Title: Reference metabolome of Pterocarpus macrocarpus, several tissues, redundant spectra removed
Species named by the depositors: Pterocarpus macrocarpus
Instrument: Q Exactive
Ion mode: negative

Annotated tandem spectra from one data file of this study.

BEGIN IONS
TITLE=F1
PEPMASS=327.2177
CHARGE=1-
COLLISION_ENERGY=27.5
57.0344 2
59.0138 1
69.0346 1
71.0139 1
85.0295 6 C4H5O2-
95.0505 1
97.0659 5 C6H9O-
111.0364 1
119.0870 1
123.0814 1
125.0976 1 C8H13O-
127.1128 2 C8H15O-
137.0971 1 C9H13O-
155.1077 1
155.1438 1
159.1153 1
163.1120 1
165.1289 1 C11H17O-
167.1440 1 C11H19O-
171.1028 16 C9H15O3-
172.1068 1
177.1283 2 C12H17O-
183.1389 5 C11H19O2-
185.1185 2 C10H17O3-
193.1233 2 C12H17O2-
209.1180 2 C12H17O3-
211.1340 25 C12H19O3-
212.1372 2
220.1023 1
221.1179 3
229.1444 16 C12H21O4- (loss of C6H10O)
230.1491 1
239.1284 2
291.1963 4
309.2078 2
327.2177 100 precursor
END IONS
Lipid FA 18:2;O3 (C18H32O5, [M-H]-), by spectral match. Belongs to fatty acid.

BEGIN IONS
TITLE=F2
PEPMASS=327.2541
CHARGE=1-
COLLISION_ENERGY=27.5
59.0138 10 C2H3O2-
81.0345 13 C5H5O-
83.0502 33 C5H7O-
184.0146 9
185.0077 15
235.2068 30 C16H27O- (loss of C3H8O3)
253.2172 100 C16H29O2- (loss of C3H6O2)
254.2218 11
END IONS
Ion formula C19H35O4-; adduct and structure open. Likely class: Glycerolipids.

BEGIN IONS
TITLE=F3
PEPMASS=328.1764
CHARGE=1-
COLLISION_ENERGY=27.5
59.0139 3
72.0455 3
74.0247 100 C2H4NO2-
97.0659 1
118.0512 3
135.0455 2
165.1285 7 C11H17O-
171.1033 1
183.1391 9 C11H19O2-
207.1397 1
209.1187 1
211.1337 1
212.1375 2
222.1503 22 C13H20NO2-
222.1854 11
223.1556 1
227.1287 9 C12H19O4-
230.1485 1
240.1603 5 C13H22NO3- (loss of C3H4O3)
251.1291 3
266.1399 16 C14H20NO4- (loss of C2H6O2)
266.1760 8 C15H24NO3- (loss of CH2O3)
267.1435 1
267.1811 1
284.1503 27 C14H22NO5- (loss of C2H4O)
285.1539 2
328.1765 45 precursor
END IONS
C16H26NO6-; most likely C16H27NO6 as [M-H]-. No structure assigned. Likely class: Carboxylic acids and derivatives.
Structure candidates for C16H27NO6 [M-H]-, most likely first: CC(O)C(NC(=O)CCCCCCCC1CCC(=O)O1)C(=O)O (in silico) (0.11); other (0.89)

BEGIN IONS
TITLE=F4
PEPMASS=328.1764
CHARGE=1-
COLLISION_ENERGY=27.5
59.0139 3
72.0455 3
74.0247 100 C2H4NO2-
97.0659 1
118.0512 3
135.0455 2
165.1285 7 C11H17O-
171.1033 1
183.1391 9 C11H19O2-
207.1397 1
209.1187 1
211.1337 1
212.1375 2
222.1503 22 C13H20NO2-
222.1854 11
223.1556 1
227.1287 9 C12H19O4-
230.1485 1
240.1603 5 C13H22NO3- (loss of C3H4O3)
251.1291 3
266.1399 16 C14H20NO4- (loss of C2H6O2)
266.1760 8 C15H24NO3- (loss of CH2O3)
267.1435 1
267.1811 1
284.1503 27 C14H22NO5- (loss of C2H4O)
285.1539 2
328.1765 45 precursor
END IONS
C16H26NO6-; most likely C16H27NO6 as [M-H]-. No structure assigned. Likely class: Carboxylic acids and derivatives.
Structure candidates for C16H27NO6 [M-H]-, most likely first: CC(O)C(NC(=O)CCCCCCCC1CCC(=O)O1)C(=O)O (in silico) (0.11); other (0.89)

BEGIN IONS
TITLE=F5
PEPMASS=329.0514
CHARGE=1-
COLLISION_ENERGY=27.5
59.0138 5 C2H3O2-
71.0138 4 C3H3O2-
72.9932 2
73.0294 1
85.0296 2
87.0088 9 C3H3O3-
88.0404 1
89.0246 2
101.0246 2
107.0501 1
108.0217 2
109.0295 1
113.0246 2
121.0295 1
122.0374 21 C7H6O2-•
122.0611 7
123.0455 8 C7H7O2-
134.0373 1
135.0452 100 C8H7O2-
136.0487 5
136.0768 3
149.0093 6 C4H5O6-
150.0561 19
152.0112 1
152.0717 1
153.0557 31 C8H9O3-
154.0594 1
161.0458 3
165.0557 1
167.0348 4 C8H7O4-
176.0718 1
177.0556 1
187.0096 1
197.0455 12 C9H9O5-
312.1090 10
329.0500 2 precursor
END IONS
C13H13O10-; most likely C13H14O10 as [M-H]-. No structure assigned.

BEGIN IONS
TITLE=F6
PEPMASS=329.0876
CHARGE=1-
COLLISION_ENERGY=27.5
58.0059 4
59.0138 100 C2H3O2-
72.9931 7 C2HO3-
87.0088 53 C3H3O3-
103.0038 50 C3H3O4-
107.0753 1
112.9880 4 C4HO4-
130.9987 20 C4H3O5-
135.0452 4 C8H7O2-
149.0093 13 C4H5O6-
153.0921 62 C9H13O2-
154.0953 4
164.0616 1
167.0360 1
197.0820 33 C10H13O4-
198.0855 2
329.0859 3 precursor
END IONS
Ion formula C14H17O9-; adduct and structure open.

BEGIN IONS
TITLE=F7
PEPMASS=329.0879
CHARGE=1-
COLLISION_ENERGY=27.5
59.0138 2
71.0138 8 C3H3O2-
73.0294 2
83.0137 1
85.0294 3
87.0089 1
89.0242 1
99.0088 1
101.0245 5 C4H5O3-
108.0218 1
109.0295 1
113.0245 4
121.0293 3
122.0374 100 C7H6O2-•
123.0458 15 C7H7O2-
135.0452 9 C8H7O2-
137.0245 1
137.0608 2
150.0553 2
153.0555 2
159.0297 1
161.0456 8 C6H9O5-
165.0557 7 C9H9O3-
167.0350 4
177.0556 3
197.0459 1
285.0983 2
312.1102 1
329.0861 4 precursor
END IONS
C14H17O9-; most likely C14H18O9 as [M-H]-. No structure assigned. Likely class: Organooxygen compounds.

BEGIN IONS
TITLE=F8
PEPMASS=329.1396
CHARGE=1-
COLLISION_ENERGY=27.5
59.0139 2
99.0818 1
127.1129 1
135.0452 1
139.1129 1
171.1028 5 C9H15O3-
172.0531 5
200.0480 32 C12H8O3-•
201.0514 3
211.1338 2
213.0557 5 C13H9O3-
229.1447 1
232.0378 14 C12H8O5-•
267.1380 1
283.1340 1
285.1489 2
311.1291 72 C19H19O4- (loss of H2O)
312.1328 7
329.1396 100 precursor
END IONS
C19H21O5-; most likely C19H22O5 as [M-H]-. No structure assigned.

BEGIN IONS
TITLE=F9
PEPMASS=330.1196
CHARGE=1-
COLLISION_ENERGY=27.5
59.0138 10 C2H3O2-
71.0138 7 C3H3O2-
71.0886 2
85.0295 4
86.0008 4
87.0088 20 C3H3O3-
89.0245 2
99.0087 2
101.0244 4
107.0377 2
113.0244 4
121.0535 2
122.0612 40 C7H8NO-
125.0243 3
133.0506 3
134.0614 5 C8H8NO-
135.0330 2
135.0451 9 C8H7O2-
136.0400 2
136.0486 6
136.0769 18 C8H10NO-
138.0559 3
150.0561 100 C8H8NO2-
151.0591 5
152.0716 8 C8H10NO2-
162.0559 3
164.0718 4 C9H10NO2-
168.0666 3
175.0635 4
176.0716 8 C10H10NO2-
194.0822 9 C10H12NO3-
204.0663 3
222.0769 3
312.1089 51 C14H18NO7- (loss of H2O)
313.1118 4
330.1194 28 precursor
END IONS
C14H20NO8-; most likely C14H21NO8 as [M-H]-. No structure assigned. Likely class: Pyridines and derivatives.
Structure candidates for C14H21NO8 [M-H]-, most likely first: Pyridoxine + O-Hex, Cc1ncc(COC2OC(CO)C(O)C(O)C2O)c(CO)c1O (0.26); Cc1ncc(COC2(CO)OC(CO)C(O)C2O)c(CO)c1O (0.12); Cc1ncc(COCC2OC(O)C(O)C(O)C2O)c(CO)c1O (0.07); other (0.55)

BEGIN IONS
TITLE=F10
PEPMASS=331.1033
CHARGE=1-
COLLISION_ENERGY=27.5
58.0060 1
59.0138 27 C2H3O2-
70.1036 2
72.9930 1
87.0088 19 C3H3O3-
103.0036 9 C3H3O4-
130.9984 4 C4H3O5-
137.0971 6 C9H13O-
155.1078 93 C9H15O2-
156.1110 5
199.0975 100 C10H15O4-
200.1003 6
331.1046 4 precursor
END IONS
C14H19O9-; most likely C14H20O9 as [M-H]-. No structure assigned. Likely class: Carboxylic acids and derivatives.

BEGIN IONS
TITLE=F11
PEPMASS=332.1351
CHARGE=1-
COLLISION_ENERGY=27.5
59.0138 7 C2H3O2-
71.0138 4 C3H3O2-
72.9932 1 C2HO3-
78.9591 1
85.0295 1 C4H5O2-
87.0087 2 C3H3O3-
89.0246 3 C3H5O3-
101.0246 3 C4H5O3-
109.0530 1
113.0246 2 C5H5O3-
119.0350 1 C4H7O4-
122.0612 1
124.0770 7 C7H10NO-
135.0452 1 C8H7O2-
137.0485 4
140.0716 1 C7H10NO2-
152.0718 100 C8H10NO2-
152.9964 1
153.0753 5
170.0826 1 C8H12NO3-
332.1357 5 precursor
END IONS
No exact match. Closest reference: Hydroxytyrosol 1-O-glucoside, OCC1OC(OCCc2ccc(O)c(O)c2)C(O)C(O)C1O ([M-H]- 315.1085), shifted by +17.0265 (+H3N). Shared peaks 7, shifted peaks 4. That gives C14H22NO8-. The formula is firmer than the structure.

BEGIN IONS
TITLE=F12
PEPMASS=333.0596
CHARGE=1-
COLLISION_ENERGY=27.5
78.9591 100 O3P-
96.9697 19 H2O4P-
150.9800 1
152.9959 86 C3H6O5P-
153.9992 2
171.0065 10 C3H8O6P-
223.0008 1
241.0119 42 C6H10O8P- (loss of C3H8O3)
242.0153 2
259.0224 2
333.0593 94 precursor
END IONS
C9H18O11P-; most likely C9H19O11P as [M-H]-. No structure assigned. Likely class: Glycerophospholipids.
Structure candidates for C9H19O11P [M-H]-, most likely first: Glycerylphosphoinositol, O=P(O)(OCC(O)CO)OC1C(O)C(O)C(O)C(O)C1O (0.49); O=P(O)(OCC(O)CO)OC1OC(CO)C(O)C(O)C1O (0.07); O=P(O)(OC(CO)CO)OC1C(O)C(O)C(O)C(O)C1O (in silico) (0.03); other (0.41)

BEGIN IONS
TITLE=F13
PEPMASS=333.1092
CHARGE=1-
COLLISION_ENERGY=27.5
59.0137 3
78.0344 1
80.0505 5 C5H6N-
92.0505 3
94.0663 4 C6H8N-
104.0507 2
105.0348 1
106.0662 12 C7H8N-
107.0504 1
108.0456 2
120.0456 5 C7H6NO-
121.0533 1
122.0613 13 C7H8NO-
123.0325 1
124.0402 1
132.0457 7 C8H6NO-
136.0399 1
138.0561 18 C7H8NO2-
139.0401 3
148.0405 2
150.0561 3
152.0722 2
164.0363 1
166.0505 1
168.8625 1
174.9810 1
188.0712 1
189.0789 1
215.1185 3
217.0746 2
241.0983 3
243.1131 2
289.1194 100 C15H17N2O4- (loss of CO2)
290.1229 11
293.8016 1
333.1093 11 precursor
END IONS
C16H17N2O6-; most likely C16H18N2O6 as [M-H]-. No structure assigned.

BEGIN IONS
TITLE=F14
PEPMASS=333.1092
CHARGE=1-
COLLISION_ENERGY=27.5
92.0506 2
94.0663 4 C6H8N-
104.0506 3
105.0346 2
106.0662 12 C7H8N-
108.0455 2
120.0456 6 C7H6NO-
121.0532 1
122.0613 13 C7H8NO-
123.0329 2
132.0455 8 C8H6NO-
138.0561 22 C7H8NO2-
150.0561 3
189.0793 1
215.1189 2
217.0748 2
241.0982 3
243.1134 2
271.1082 1
289.1194 100 C15H17N2O4- (loss of CO2)
290.1229 10
333.1089 8 precursor
END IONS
C16H17N2O6-; most likely C16H18N2O6 as [M-H]-. No structure assigned.

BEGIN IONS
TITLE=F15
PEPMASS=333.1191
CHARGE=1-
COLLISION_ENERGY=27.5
58.0059 4
59.0138 100 C2H3O2-
60.0170 1
68.9982 2
71.0137 4
71.0500 2
72.9930 7 C2HO3-
78.9591 5
85.0297 2
87.0088 43 C3H3O3-
87.0452 17 C4H7O2-
89.0243 2
96.9601 1
97.0295 1
101.0245 1
103.0038 56 C3H3O4-
108.0455 1
112.0406 1
112.9880 6 C4HO4-
122.0609 2
130.9988 28 C4H3O5-
135.0450 5 C8H7O2-
139.1124 4
149.0089 3
152.9955 3
179.0352 1
187.0514 2
201.1134 17 C10H17O4-
202.1160 1
241.0117 2
245.0558 1
258.8555 1
271.1079 2
285.8305 1
289.1183 4
333.1175 10 precursor
END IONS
Ion formula C14H21O9-; adduct and structure open.

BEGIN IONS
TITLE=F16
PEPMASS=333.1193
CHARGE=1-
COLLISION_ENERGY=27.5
57.0345 2
58.0058 5
59.0138 100 C2H3O2-
71.0138 4
72.9930 6 C2HO3-
78.9591 5
85.0297 2
87.0088 40 C3H3O3-
87.0450 12 C4H7O2-
96.9602 2
101.0110 1
101.0243 2
103.0038 50 C3H3O4-
110.0246 2
112.0397 2
112.9881 6 C4HO4-
121.0301 2
122.0612 2
130.9986 29 C4H3O5-
135.0450 6 C8H7O2-
139.1122 1
149.0090 3
152.9956 5
179.0356 2
187.0508 2
201.1132 19 C10H17O4-
202.0872 1
246.0772 2
271.1078 2
289.1201 3
333.1174 11 precursor
END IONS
Ion formula C14H21O9-; adduct and structure open.

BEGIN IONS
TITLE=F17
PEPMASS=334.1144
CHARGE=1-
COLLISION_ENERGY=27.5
51.9350 1
51.9906 1
59.0138 19 C2H3O2-
71.0138 19 C3H3O2-
73.0295 4 C3H5O2-
84.0455 4 C4H6NO-
85.0295 5 C4H5O2-
87.0086 4 C3H3O3-
89.0244 16 C3H5O3-
94.0302 1
95.0140 1
98.0247 1
99.0091 1
101.0243 12 C4H5O3-
112.0405 100 C5H6NO2-
113.0246 9 C5H5O3-
113.0439 3
119.0352 6 C4H7O4-
131.0349 4
136.0404 31 C7H6NO2-
137.0441 1
143.0361 1
154.0503 2
161.0453 7 C6H9O5-
179.0552 2
221.0665 4 C8H13O7-
END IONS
Ion formula probably C13H20NO9-.

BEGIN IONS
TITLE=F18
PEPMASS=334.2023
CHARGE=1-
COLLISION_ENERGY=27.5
57.0344 9 C3H5O-
59.0136 3
69.0344 3
83.0502 27 C5H7O-
93.0344 5 C6H5O-
95.0502 4
96.0455 48 C5H6NO-
97.0657 7 C6H9O-
106.0423 20 C7H6O-•
107.0503 17 C7H7O-
109.0657 2
112.0768 100 C6H10NO-
113.0801 4
119.0501 4
138.0320 3
149.0969 2
159.1179 5 C12H15-
175.1122 3
177.1284 67 C12H17O-
178.1316 5
185.0972 4
195.1389 6 C12H19O2-
203.1076 79 C13H15O2-
204.1109 5
221.1182 40 C13H17O3-
222.1211 3
229.1234 5 C15H17O2-
237.1494 53 C14H21O3- (loss of C5H7NO)
238.1525 5
239.1284 4
247.1335 19
272.2018 10 C18H26NO- (loss of CH2O3)
298.1802 14
316.1916 73
317.1957 9
334.2021 63 precursor
END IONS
C19H28NO4-; most likely C19H29NO4 as [M-H]-. No structure assigned.
